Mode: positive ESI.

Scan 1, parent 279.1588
95.0852  252 C7H11+ (loss of C9H12O4),
119.9131  197,
139.9035  200,
149.0232  999 C8H5O3+ (loss of C8H18O),
177.9807  180,
202.1048  215,
240.8975  218
Which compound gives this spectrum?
Ion C16H23O4+, likely [M+H]+ of C16H22O4; structure open. Likely class: Benzene and substituted derivatives. Estimated probability 0.95. tR 4570 s.
Possible structures for C16H22O4 [M+H]+ (probability): 0.30 Dibutyl phthalate, CCCCOC(=O)c1ccccc1C(=O)OCCCC | 0.04 Diisobutyl phthalate, CC(C)COC(=O)c1ccccc1C(=O)OCC(C)C | 0.04 Octyl hydrogen phthalate, CCCCCCCCOC(=O)c1ccccc1C(=O)O | 0.62 not listed

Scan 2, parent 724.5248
119.0851  57 C9H11+,
120.9662  67,
121.1004  50 C9H13+,
164.0082  161,
203.1796  97 C15H23+,
266.2853  54 C18H36N+,
269.2279  53,
361.2732  999 C23H37O3+,
364.2604  290 C18H39NO4P+,
561.5226  72 C37H69O3+ (loss of C4H6NO4P),
583.5048  71,
681.4818  276 C39H70O7P+ (loss of C2H5N),
724.5179  69
Identity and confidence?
[M+H]+ of PE O-36:5, C41H74NO7P. Estimated probability 0.91. tR 4701 s.

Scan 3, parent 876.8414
95.0853  95 C7H11+,
97.1009  45 C7H13+,
109.1011  84 C8H13+,
121.1012  52 C9H13+,
123.1170  40 C9H15+,
135.1169  52 C10H15+,
184.0734  45,
239.2373  53 C16H31O+,
265.2527  153 C18H33O+,
575.5039  60,
577.5188  999 C37H69O4+,
603.5350  475,
605.5522  43 C39H73O4+
Which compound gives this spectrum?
Formula C56H106O5 ([M+NH4]+), rings plus double bonds: 4. No structure assigned. tR 4359 s.

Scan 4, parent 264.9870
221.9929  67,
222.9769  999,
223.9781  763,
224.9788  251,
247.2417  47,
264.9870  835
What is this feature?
No confident match or formula. tR 4916 s.

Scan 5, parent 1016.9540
95.0852  244 C7H11+,
97.1008  172 C7H13+,
109.1009  182 C8H13+,
111.1167  126 C8H15+,
121.1008  108 C9H13+,
265.2521  194 C18H33O+,
603.5327  123 C39H71O4+,
605.5505  556 C39H73O4+,
631.5655  285 C41H75O4+,
633.5821  168 C41H77O4+,
687.6278  114 C45H83O4+,
689.6434  379 C45H85O4+,
715.6586  485 C47H87O4+,
717.6749  999 C47H89O4+
Which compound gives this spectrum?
[M+NH4]+ of TG 62:2, C65H122O6 (rule-based lipid annotation). tR 4444 s.

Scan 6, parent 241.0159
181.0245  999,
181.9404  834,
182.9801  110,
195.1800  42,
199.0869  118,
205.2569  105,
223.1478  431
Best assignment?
Unknown. tR 4885 s.

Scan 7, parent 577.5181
95.0852  411 C7H11+,
97.1008  214 C7H13+,
109.1011  257 C8H13+,
111.1168  66 C8H15+,
121.1011  117 C9H13+,
123.1164  162 C9H15+,
135.1170  152 C10H15+,
137.1325  67 C10H17+,
149.1318  69 C11H17+,
165.1633  52 C12H21+,
239.2370  110 C16H31O+,
247.2418  79 C18H31+,
265.2514  161 C18H33O+,
577.5168  999 C37H69O4+ (precursor)
Which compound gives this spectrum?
Composition C37H69O4+; not identified further. Estimated probability 1.00. tR 4490 s.

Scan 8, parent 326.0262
223.9783  54 C4H6N3O4S2+ (loss of C8H6),
224.9789  483 C8H5N2O2S2+ (loss of C4H7NO2),
266.0053  393 C10H8N3O2S2+ (loss of C2H4O2),
266.9894  999 C10H7N2O3S2+ (loss of C2H5NO)
Identity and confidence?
Best formula C12H11N3O4S2 as [M+H]+; not identified further. tR 4863 s.

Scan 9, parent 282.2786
95.0852  71 C7H11+ (loss of C11H25NO),
97.1009  121 C7H13+ (loss of C11H23NO),
100.0754  61 C5H10NO+ (loss of C13H26),
109.1010  73 C8H13+ (loss of C10H23NO),
111.1167  95 C8H15+ (loss of C10H21NO),
114.0912  96 C6H12NO+ (loss of C12H24),
121.1010  65 C9H13+ (loss of C9H23NO),
128.1069  86 C7H14NO+ (loss of C11H22),
135.1168  109 C10H15+ (loss of C8H21NO),
149.1324  99 C11H17+ (loss of C7H19NO),
163.1480  71,
247.2421  329 C18H31+ (loss of H2O + NH3),
265.2524  292 C18H33O+ (loss of NH3),
282.2791  999 C18H36NO+ (precursor)
What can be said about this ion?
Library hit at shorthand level: FA 18:1 amide | C18H35NO | [M+H]+. The chain is known only by its carbons and double bonds. tR 4580 s.

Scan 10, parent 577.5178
95.0852  357 C7H11+,
97.1009  162 C7H13+,
109.1010  276 C8H13+,
111.1167  82 C8H15+,
121.1012  122 C9H13+,
123.1167  121 C9H15+,
135.1169  137 C10H15+,
137.1325  64 C10H17+,
149.1326  77 C11H17+,
151.1480  50 C11H19+,
239.2367  140 C16H31O+,
247.2421  79 C18H31+,
265.2523  179 C18H33O+,
577.5184  999 C37H69O4+ (precursor)
What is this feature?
Composition C37H69O4+; not identified further. Estimated probability 1.00. tR 4338 s.

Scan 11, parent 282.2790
95.0854  73 C7H11+ (loss of C11H25NO),
97.1010  123 C7H13+ (loss of C11H23NO),
109.1011  69 C8H13+ (loss of C10H23NO),
111.1168  88 C8H15+ (loss of C10H21NO),
114.0913  102 C6H12NO+ (loss of C12H24),
121.1012  70 C9H13+ (loss of C9H23NO),
128.1071  81 C7H14NO+ (loss of C11H22),
135.1170  113 C10H15+ (loss of C8H21NO),
142.1228  57 C8H16NO+ (loss of C10H20),
149.1326  96 C11H17+ (loss of C7H19NO),
163.1483  68,
247.2424  365 C18H31+ (loss of H2O + NH3),
265.2527  315 C18H33O+ (loss of NH3),
282.2794  999 C18H36NO+ (precursor)
What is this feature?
FA 18:1 amide, C18H35NO, [M+H]+ (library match). tR 5131 s.

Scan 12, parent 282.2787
95.0853  71 C7H11+ (loss of C11H25NO),
97.1010  110 C7H13+ (loss of C11H23NO),
109.1011  64 C8H13+ (loss of C10H23NO),
111.1168  92 C8H15+ (loss of C10H21NO),
114.0913  91 C6H12NO+ (loss of C12H24),
121.1011  67 C9H13+ (loss of C9H23NO),
128.1070  75 C7H14NO+ (loss of C11H22),
135.1170  100 C10H15+ (loss of C8H21NO),
142.1228  57 C8H16NO+ (loss of C10H20),
149.1326  94 C11H17+ (loss of C7H19NO),
163.1482  70,
247.2423  337 C18H31+ (loss of H2O + NH3),
265.2527  301 C18H33O+ (loss of NH3),
282.2793  999 C18H36NO+ (precursor)
What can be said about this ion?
C18H35NO, seen as [M+H]+: FA 18:1 amide. tR 4947 s.

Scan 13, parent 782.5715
146.9818  999 C2H5NaO4P+,
184.0734  494,
577.5176  484,
599.5008  843,
723.4918  212 C39H73NaO8P+ (loss of C3H9N),
782.5729  122 C42H82NNaO8P+ (precursor)
What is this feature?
Ion C42H82NNaO8P+, likely [M+Na]+ of C42H82NO8P; structure open. Likely class: Glycerophospholipids. Estimated probability 0.92. tR 4972 s.

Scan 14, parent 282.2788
95.0853  79 C7H11+ (loss of C11H25NO),
97.1010  120 C7H13+ (loss of C11H23NO),
109.1011  70 C8H13+ (loss of C10H23NO),
111.1168  92 C8H15+ (loss of C10H21NO),
114.0913  94 C6H12NO+ (loss of C12H24),
121.1011  69 C9H13+ (loss of C9H23NO),
128.1071  84 C7H14NO+ (loss of C11H22),
135.1169  106 C10H15+ (loss of C8H21NO),
142.1227  59 C8H16NO+ (loss of C10H20),
149.1325  95 C11H17+ (loss of C7H19NO),
163.1482  68,
247.2423  343 C18H31+ (loss of H2O + NH3),
265.2526  317 C18H33O+ (loss of NH3),
282.2793  999 C18H36NO+ (precursor)
Annotation?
C18H35NO, seen as [M+H]+: FA 18:1 amide. The chain is known only by its carbons and double bonds. tR 5070 s.

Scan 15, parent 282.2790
95.0853  79 C7H11+ (loss of C11H25NO),
97.1009  125 C7H13+ (loss of C11H23NO),
109.1011  63 C8H13+ (loss of C10H23NO),
111.1167  95 C8H15+ (loss of C10H21NO),
114.0912  99 C6H12NO+ (loss of C12H24),
121.1011  63 C9H13+ (loss of C9H23NO),
128.1069  83 C7H14NO+ (loss of C11H22),
135.1169  103 C10H15+ (loss of C8H21NO),
142.1227  70 C8H16NO+ (loss of C10H20),
149.1325  92 C11H17+ (loss of C7H19NO),
163.1482  64,
247.2422  363 C18H31+ (loss of H2O + NH3),
265.2526  307 C18H33O+ (loss of NH3),
282.2792  999 C18H36NO+ (precursor)
Which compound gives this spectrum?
Lipid FA 18:1 amide (C18H35NO, [M+H]+), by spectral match. tR 5009 s.

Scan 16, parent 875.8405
95.0853  134 C7H11+,
97.1010  377 C7H13+,
103.0752  79 C5H11O2+,
109.1010  114 C8H13+,
111.1168  218 C8H15+,
123.1164  54 C9H15+,
125.1321  69 C9H17+,
184.0729  48,
229.2159  361 C14H29O2+,
257.2474  999 C16H33O2+,
285.2788  137 C18H37O2+,
313.3104  84 C20H41O2+,
551.5067  46,
619.6053  90 C41H79O3+
What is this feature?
Ion C57H111O5+, likely [M+H]+ of C57H110O5; structure open. Likely class: Glycerolipids. Estimated probability 0.94. tR 4414 s.

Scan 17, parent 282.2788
95.0853  78 C7H11+ (loss of C11H25NO),
97.1009  129 C7H13+ (loss of C11H23NO),
109.1011  66 C8H13+ (loss of C10H23NO),
111.1167  89 C8H15+ (loss of C10H21NO),
114.0912  98 C6H12NO+ (loss of C12H24),
121.1011  65 C9H13+ (loss of C9H23NO),
128.1069  78 C7H14NO+ (loss of C11H22),
135.1169  108 C10H15+ (loss of C8H21NO),
142.1227  61 C8H16NO+ (loss of C10H20),
149.1325  92 C11H17+ (loss of C7H19NO),
163.1481  69,
247.2422  357 C18H31+ (loss of H2O + NH3),
265.2526  303 C18H33O+ (loss of NH3),
282.2791  999 C18H36NO+ (precursor)
What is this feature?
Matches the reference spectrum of FA 18:1 amide: C18H35NO, ion [M+H]+. tR 4886 s.

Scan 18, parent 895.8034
95.0853  72 C7H11+,
131.0854  63 C10H11+,
159.1168  63 C12H15+,
173.1322  64 C13H17+,
201.1640  178 C15H21+,
215.1794  149 C16H23+,
295.2418  155 C22H31+,
313.2525  999 C22H33O+,
315.2680  60 C22H35O+,
369.2787  84 C25H37O2+,
565.5559  228 C37H73O3+,
593.5420  86,
594.5461  81,
895.8093  297 C59H107O5+ (precursor)
Identity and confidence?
Ion C59H107O5+, likely [M+H]+ of C59H106O5; structure open. Estimated probability 0.93. tR 4335 s.

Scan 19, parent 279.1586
102.9801  121,
109.0656  164 C7H9O+ (loss of C9H14O3),
109.1005  153 C8H13+ (loss of C8H10O4),
116.9812  151,
135.1196  186,
149.0233  999 C8H5O3+ (loss of C8H18O),
176.0796  146,
261.1671  149,
261.2209  237
Best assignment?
Ion C16H23O4+, likely [M+H]+ of C16H22O4; structure open. Estimated probability 0.95. tR 4689 s.
Possible structures for C16H22O4 [M+H]+ (probability): 0.30 Dibutyl phthalate, CCCCOC(=O)c1ccccc1C(=O)OCCCC | 0.03 Diisobutyl phthalate, CC(C)COC(=O)c1ccccc1C(=O)OCC(C)C | 0.67 not listed

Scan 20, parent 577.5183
95.0851  634 C7H11+,
97.1008  262 C7H13+,
109.1009  434 C8H13+,
111.1165  119 C8H15+,
121.1009  231 C9H13+,
123.1166  201 C9H15+,
135.1167  243 C10H15+,
137.1322  97 C10H17+,
149.1322  122 C11H17+,
151.1479  77 C11H19+,
239.2366  146 C16H31O+,
247.2413  93 C18H31+,
265.2521  191 C18H33O+,
577.5178  999 C37H69O4+ (precursor)
Identity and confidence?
Composition C37H69O4+; not identified further. Estimated probability 1.00. tR 4415 s.

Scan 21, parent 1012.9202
95.0853  380 C7H11+,
97.1010  161 C7H13+,
109.1010  272 C8H13+,
121.1011  221 C9H13+,
135.1169  180 C10H15+,
265.2525  214 C18H33O+,
601.5191  213 C39H69O4+,
603.5349  382 C39H71O4+,
629.5510  263 C41H73O4+,
631.5649  156 C41H75O4+,
685.6125  201 C45H81O4+,
687.6284  158 C45H83O4+,
713.6443  999 C47H85O4+,
715.6587  248 C47H87O4+
Which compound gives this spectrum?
[M+NH4]+ of TG 62:4, C65H118O6 (rule-based lipid annotation). Only the total of carbons and double bonds is known. tR 4388 s.

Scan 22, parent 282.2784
95.0853  175 C7H11+ (loss of C11H25NO),
97.1009  300 C7H13+ (loss of C11H23NO),
100.0755  133 C5H10NO+ (loss of C13H26),
109.1011  151 C8H13+ (loss of C10H23NO),
111.1167  212 C8H15+ (loss of C10H21NO),
114.0912  226 C6H12NO+ (loss of C12H24),
121.1011  150 C9H13+ (loss of C9H23NO),
128.1070  168 C7H14NO+ (loss of C11H22),
135.1169  256 C10H15+ (loss of C8H21NO),
149.1325  214 C11H17+ (loss of C7H19NO),
163.1481  132,
247.2422  492 C18H31+ (loss of H2O + NH3),
265.2525  390 C18H33O+ (loss of NH3),
282.2792  999 C18H36NO+ (precursor)
Annotation?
C18H35NO, seen as [M+H]+: FA 18:1 amide. The chain is known only by its carbons and double bonds. tR 4455 s.

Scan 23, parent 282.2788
95.0852  79 C7H11+ (loss of C11H25NO),
97.1009  129 C7H13+ (loss of C11H23NO),
109.1010  62 C8H13+ (loss of C10H23NO),
111.1167  101 C8H15+ (loss of C10H21NO),
114.0912  98 C6H12NO+ (loss of C12H24),
121.1011  67 C9H13+ (loss of C9H23NO),
128.1069  78 C7H14NO+ (loss of C11H22),
135.1169  113 C10H15+ (loss of C8H21NO),
142.1226  60 C8H16NO+ (loss of C10H20),
149.1324  101 C11H17+ (loss of C7H19NO),
163.1482  69,
247.2421  354 C18H31+ (loss of H2O + NH3),
265.2525  309 C18H33O+ (loss of NH3),
282.2791  999 C18H36NO+ (precursor)
Identity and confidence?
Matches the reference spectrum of FA 18:1 amide: C18H35NO, ion [M+H]+. tR 4703 s.

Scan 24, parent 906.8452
95.0852  285 C7H11+,
97.1009  132 C7H13+,
109.1010  204 C8H13+,
184.0733  241,
265.2516  118 C18H33O+,
577.5191  130 C37H69O4+,
579.5316  148 C37H71O4+,
580.5389  120,
605.5508  999 C39H73O4+,
606.5539  884,
607.5654  443 C39H75O4+,
608.5684  357,
633.5822  316 C41H77O4+,
634.5849  233
What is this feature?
Level 3: TG 54:1 | C57H108O6 | [M+NH4]+. tR 4345 s.

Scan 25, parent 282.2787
95.0853  78 C7H11+ (loss of C11H25NO),
97.1009  125 C7H13+ (loss of C11H23NO),
109.1011  62 C8H13+ (loss of C10H23NO),
111.1167  94 C8H15+ (loss of C10H21NO),
114.0912  97 C6H12NO+ (loss of C12H24),
121.1011  68 C9H13+ (loss of C9H23NO),
128.1071  83 C7H14NO+ (loss of C11H22),
135.1169  106 C10H15+ (loss of C8H21NO),
142.1227  59 C8H16NO+ (loss of C10H20),
149.1325  106 C11H17+ (loss of C7H19NO),
163.1481  66,
247.2422  352 C18H31+ (loss of H2O + NH3),
265.2526  316 C18H33O+ (loss of NH3),
282.2792  999 C18H36NO+ (precursor)
Best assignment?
Lipid FA 18:1 amide (C18H35NO, [M+H]+), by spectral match. tR 4642 s.

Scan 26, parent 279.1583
95.0852  317 C7H11+ (loss of C9H12O4),
112.1393  203,
149.0229  999 C8H5O3+ (loss of C8H18O),
179.7809  200
What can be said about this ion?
Ion C16H23O4+, likely [M+H]+ of C16H22O4; structure open. Estimated probability 0.91. tR 4812 s.
Possible structures for C16H22O4 [M+H]+ (probability): 0.34 Dibutyl phthalate, CCCCOC(=O)c1ccccc1C(=O)OCCCC | 0.06 Diisobutyl phthalate, CC(C)COC(=O)c1ccccc1C(=O)OCC(C)C | 0.05 Octyl hydrogen phthalate, CCCCCCCCOC(=O)c1ccccc1C(=O)O | 0.55 not listed

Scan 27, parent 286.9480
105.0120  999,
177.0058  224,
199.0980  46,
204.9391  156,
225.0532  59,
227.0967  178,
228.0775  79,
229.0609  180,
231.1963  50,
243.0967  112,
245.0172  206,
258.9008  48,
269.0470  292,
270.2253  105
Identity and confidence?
No annotation. tR 5069 s.

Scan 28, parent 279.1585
100.0667  225,
121.1013  296 C9H13+ (loss of C7H10O4),
149.0234  999 C8H5O3+ (loss of C8H18O),
180.9391  214,
223.0503  249,
261.2197  386
What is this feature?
Ion C16H23O4+, likely [M+H]+ of C16H22O4; structure open. Likely class: Benzene and substituted derivatives. Estimated probability 0.95. tR 4629 s.
Possible structures for C16H22O4 [M+H]+ (probability): 0.30 Dibutyl phthalate, CCCCOC(=O)c1ccccc1C(=O)OCCCC | 0.05 Octyl hydrogen phthalate, CCCCCCCCOC(=O)c1ccccc1C(=O)O | 0.04 Diisobutyl phthalate, CC(C)COC(=O)c1ccccc1C(=O)OCC(C)C | 0.61 not listed

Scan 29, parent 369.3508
95.0852  72 C7H11+,
109.1010  90 C8H13+,
135.1169  119 C10H15+,
147.1167  136 C11H15+,
149.1323  79 C11H17+,
161.1323  161 C12H17+,
175.1479  78 C13H19+ (loss of C14H26),
189.1638  67 C14H21+ (loss of C13H24),
203.1792  78 C15H23+ (loss of C12H22),
215.1794  77 C16H23+ (loss of C11H22),
243.2104  65 C18H27+ (loss of C9H18),
257.2262  57 C19H29+ (loss of C8H16),
259.2424  82 C19H31+ (loss of C8H14),
369.3515  999 C27H45+ (precursor)
Best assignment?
Composition C27H45+; not identified further. Likely class: Steroids and steroid derivatives. Estimated probability 1.00. tR 4594 s.

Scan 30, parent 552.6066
296.3311  144 C20H42N+,
338.3781  34 C23H48N+,
356.3889  836 C23H50NO+ (loss of C14H28),
534.5967  53 C37H76N+ (loss of H2O),
552.6078  999 C37H78NO+ (precursor)
What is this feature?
Composition C37H78NO+; not identified further. Estimated probability 1.00. tR 4398 s.

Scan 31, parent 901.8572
93.0695  174 C7H9+,
95.0852  540 C7H11+,
97.1009  999 C7H13+,
107.0854  190 C8H11+,
109.1010  440 C8H13+,
111.1166  491 C8H15+,
121.1011  318 C9H13+,
123.1168  210 C9H15+,
135.1169  360 C10H15+,
139.1117  135 C9H15O+,
149.1324  288 C11H17+,
163.1481  167 C12H19+,
247.2428  138 C18H31+,
257.2476  535 C16H33O2+
Identity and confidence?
Best ion formula, uncertain: C59H113O5+. tR 4410 s.

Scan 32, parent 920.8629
95.0852  312 C7H11+,
97.1009  196 C7H13+,
109.1011  267 C8H13+,
563.5038  251 C36H67O4+,
577.5188  264 C37H69O4+,
591.5346  494 C38H71O4+,
605.5504  470 C39H73O4+,
607.5659  288 C39H75O4+,
619.5660  999 C40H75O4+,
621.5815  941 C40H77O4+,
633.5815  437 C41H77O4+,
635.5975  252 C41H79O4+,
647.5975  723 C42H79O4+,
675.6285  199 C44H83O4+
What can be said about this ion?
[M+NH4]+ of TG 55:1, C58H110O6 (rule-based lipid annotation). tR 4376 s.

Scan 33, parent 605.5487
95.0853  318 C7H11+,
97.1010  172 C7H13+,
109.1011  244 C8H13+,
111.1168  101 C8H15+,
121.1012  125 C9H13+,
123.1169  131 C9H15+,
135.1170  128 C10H15+,
137.1325  56 C10H17+,
149.1326  68 C11H17+,
151.1483  43 C11H19+,
247.2423  63 C18H31+,
265.2527  151 C18H33O+,
267.2686  65 C18H35O+,
605.5508  999 C39H73O4+ (precursor)
Best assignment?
Composition C39H73O4+; not identified further. Estimated probability 0.96. tR 4348 s.

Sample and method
Organism or sample type: Homo sapiens
Instrument: LTQ Orbitrap Velos
Time: 24 hours
Material: Calu-3 2B4 cells
Treatment: icMERS-CoV infection
Method: lipidomics, positive mode
Dataset: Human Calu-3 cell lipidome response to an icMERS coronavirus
